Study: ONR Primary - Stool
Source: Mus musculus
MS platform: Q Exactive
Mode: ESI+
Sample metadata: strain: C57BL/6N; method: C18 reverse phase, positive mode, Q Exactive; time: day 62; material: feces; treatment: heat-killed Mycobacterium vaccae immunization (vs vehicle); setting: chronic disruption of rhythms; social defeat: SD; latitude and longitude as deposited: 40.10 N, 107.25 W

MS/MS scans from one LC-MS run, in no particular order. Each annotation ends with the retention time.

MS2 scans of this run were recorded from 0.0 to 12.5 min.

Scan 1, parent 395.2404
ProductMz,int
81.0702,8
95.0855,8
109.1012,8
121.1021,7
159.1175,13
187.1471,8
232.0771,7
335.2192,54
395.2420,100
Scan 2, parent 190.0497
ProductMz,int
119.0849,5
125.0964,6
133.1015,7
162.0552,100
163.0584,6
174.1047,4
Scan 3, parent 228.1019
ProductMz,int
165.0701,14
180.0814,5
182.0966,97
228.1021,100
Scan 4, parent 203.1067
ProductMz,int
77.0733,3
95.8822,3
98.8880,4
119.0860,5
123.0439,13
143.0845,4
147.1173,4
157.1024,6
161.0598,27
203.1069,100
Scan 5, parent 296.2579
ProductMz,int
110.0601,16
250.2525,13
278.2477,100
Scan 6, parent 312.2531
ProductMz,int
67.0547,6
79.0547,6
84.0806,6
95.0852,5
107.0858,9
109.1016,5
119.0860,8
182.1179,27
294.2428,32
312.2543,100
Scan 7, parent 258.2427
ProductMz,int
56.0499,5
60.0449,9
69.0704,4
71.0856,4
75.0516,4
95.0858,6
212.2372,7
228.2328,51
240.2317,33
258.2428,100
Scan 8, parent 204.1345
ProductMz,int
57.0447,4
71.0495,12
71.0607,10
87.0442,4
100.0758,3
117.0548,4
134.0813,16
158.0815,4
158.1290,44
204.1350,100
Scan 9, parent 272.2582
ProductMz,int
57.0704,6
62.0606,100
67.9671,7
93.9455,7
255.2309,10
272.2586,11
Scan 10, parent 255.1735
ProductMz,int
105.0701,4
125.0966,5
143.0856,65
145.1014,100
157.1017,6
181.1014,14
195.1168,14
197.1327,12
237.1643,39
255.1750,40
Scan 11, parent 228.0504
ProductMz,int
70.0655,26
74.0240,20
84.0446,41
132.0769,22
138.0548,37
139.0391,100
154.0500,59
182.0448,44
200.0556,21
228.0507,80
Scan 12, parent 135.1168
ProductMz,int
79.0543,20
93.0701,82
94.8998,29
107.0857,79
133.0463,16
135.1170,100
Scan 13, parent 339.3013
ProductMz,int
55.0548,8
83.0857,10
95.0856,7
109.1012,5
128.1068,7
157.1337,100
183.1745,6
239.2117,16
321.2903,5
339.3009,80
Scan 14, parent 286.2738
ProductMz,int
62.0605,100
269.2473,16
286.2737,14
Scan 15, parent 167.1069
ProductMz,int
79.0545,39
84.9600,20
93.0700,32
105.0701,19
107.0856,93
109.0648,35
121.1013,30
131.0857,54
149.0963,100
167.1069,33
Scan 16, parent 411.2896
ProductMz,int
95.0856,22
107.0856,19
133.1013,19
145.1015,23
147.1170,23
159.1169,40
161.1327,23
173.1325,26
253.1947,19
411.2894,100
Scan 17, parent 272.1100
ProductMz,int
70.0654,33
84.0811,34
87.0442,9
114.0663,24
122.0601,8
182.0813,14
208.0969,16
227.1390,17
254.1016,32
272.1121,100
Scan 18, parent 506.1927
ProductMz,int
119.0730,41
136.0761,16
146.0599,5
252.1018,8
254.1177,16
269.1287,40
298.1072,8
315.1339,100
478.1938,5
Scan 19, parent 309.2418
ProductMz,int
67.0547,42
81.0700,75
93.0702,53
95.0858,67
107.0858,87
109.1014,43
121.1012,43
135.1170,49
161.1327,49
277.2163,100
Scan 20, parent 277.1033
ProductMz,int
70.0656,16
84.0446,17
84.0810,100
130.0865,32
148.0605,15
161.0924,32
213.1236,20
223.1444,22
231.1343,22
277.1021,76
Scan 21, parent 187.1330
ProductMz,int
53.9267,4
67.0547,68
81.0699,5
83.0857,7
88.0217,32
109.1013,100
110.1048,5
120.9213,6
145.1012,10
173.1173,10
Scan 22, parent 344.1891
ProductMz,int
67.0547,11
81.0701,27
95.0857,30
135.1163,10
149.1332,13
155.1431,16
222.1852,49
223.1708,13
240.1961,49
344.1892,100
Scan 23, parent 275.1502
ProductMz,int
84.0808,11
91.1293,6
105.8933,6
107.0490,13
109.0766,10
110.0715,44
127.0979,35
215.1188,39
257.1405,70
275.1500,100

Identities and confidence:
1 (395.2404): C20H36NaO6+; most likely C20H36O6 as [M+Na]+. No structure assigned. RT 4.97 min.
2 (190.0497): C10H8NO3+; most likely C10H7NO3 as [M+H]+. No structure assigned. Confidence 0.90. RT 5.57 min.
Chance of each structure for C10H7NO3 [M+H]+: Kynurenic acid, O=C(O)c1cc(=O)c2ccccc2[nH]1: 23% | 8-hydroxy-2-quinolinecarboxylic acid, O=C(O)c1ccc2cccc(O)c2n1: 6% | none of these: 71%
3 (228.1019): The ion is C14H14NO2+. RT 3.71 min.
4 (203.1067): The ion is C13H15O2+. RT 3.69 min.
5 (296.2579): C18H34NO2+; most likely C18H33NO2 as [M+H]+. No structure assigned. Confidence 0.83. RT 6.69 min.
6 (312.2531): Best ion formula, uncertain: C18H34NO3+. Confidence 0.74. RT 4.41 min.
7 (258.2427): The ion is C15H32NO2+. Confidence 1.00. RT 5.17 min.
8 (204.1345): C8H18N3O3+; most likely C8H17N3O3 as [M+H]+. No structure assigned. RT 0.35 min.
Chance of each structure for C8H17N3O3 [M+H]+: CN=C(NC)NCCCC(O)C(=O)O (in silico): 22% | none of these: 78%
9 (272.2582): [M+H]+ of NAE 14:0, C16H33NO2 (rule-based lipid annotation). RT 6.48 min.
10 (255.1735): Best ion formula, uncertain: C18H23O+. Confidence 0.50. RT 5.41 min.
11 (228.0504): The ion is C9H10NO6+. Confidence 0.99. RT 0.52 min.
12 (135.1168): The ion is C10H15+. RT 8.08 min.
13 (339.3013): The ion is C20H39N2O2+. Confidence 0.98. RT 6.21 min.
14 (286.2738): [M+H]+, C17H35NO2, C(C)CCCCCCCCCCCCC(=O)NCCO, Pentadecanoyl Ethanolamide [level 2] The spectrum does not place double bonds or branches. Belongs to Organic nitrogen compounds / Organonitrogen compounds. RT 6.74 min.
15 (167.1069): The ion is C10H15O2+. RT 2.70 min.
16 (411.2896): The ion is C27H39O3+. RT 4.85 min.
17 (272.1100): The ion is C10H19NNaO6+. This ion alone may not settle the call. Confidence 0.93. RT 0.42 min.
18 (506.1927): C27H28N3O7+; most likely C27H27N3O7 as [M+H]+. No structure assigned. Class: Carboxylic acids and derivatives. Confidence 0.95. RT 2.46 min.
19 (309.2418): Level 3: related to FA 18:3;O, with +CH2 (+14.0157 Da). Ion C19H33O3+, neutral C19H32O3. Probably one more CH2 (methylated form or homolog); the site is not known. The scaffold is a hypothesis. RT 5.10 min.
20 (277.1033): C10H17N2O7+; most likely C10H16N2O7 as [M+H]+. No structure assigned. RT 0.33 min.
Chance of each structure for C10H16N2O7 [M+H]+: .gamma.-Glutamyl-L-glutamic Acid, NC(CCC(=O)NC(CCC(=O)O)C(=O)O)C(=O)O: 11% | Glu-glu, NC(CCC(=O)O)C(=O)NC(CCC(=O)O)C(=O)O: 6% | none of these: 83%
21 (187.1330): The ion is C10H19O3+. RT 6.67 min.
22 (344.1891): C17H30NO4S+; most likely C17H29NO4S as [M+H]+. No structure assigned. Confidence 0.72. RT 4.80 min.
23 (275.1502): The ion is C14H19N4O2+. RT 0.66 min.
